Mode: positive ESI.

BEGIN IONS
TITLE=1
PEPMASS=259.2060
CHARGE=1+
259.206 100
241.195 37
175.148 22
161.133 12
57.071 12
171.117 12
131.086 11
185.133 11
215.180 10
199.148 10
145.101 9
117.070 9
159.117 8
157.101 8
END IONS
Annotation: The ion is C18H27O+. Estimated probability 1.00. Observed at 13.4 min.
Assigned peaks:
  57.071: C4H9+
  117.070: C9H9+
  131.086: C10H11+
  145.101: C11H13+
  157.101: C12H13+
  159.117: C12H15+
  161.133: C12H17+
  171.117: C13H15+
  175.148: C13H19+
  185.133: C14H17+
  199.148: C15H19+
  215.180: C16H23+
  241.195: C18H25+
  259.206: C18H27O+ (precursor)

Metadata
Organism listed for the study: Bathymodiolus antarcticus|1684310
MS platform: Q Exactive
Preparation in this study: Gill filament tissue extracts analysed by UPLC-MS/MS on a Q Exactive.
This injection: material: gill filament
Study: MetaboLights MTBLS746 - GNPS Spatial metabolomics of in situ, host-microbe interactions (UPLC-MS/MS assay)
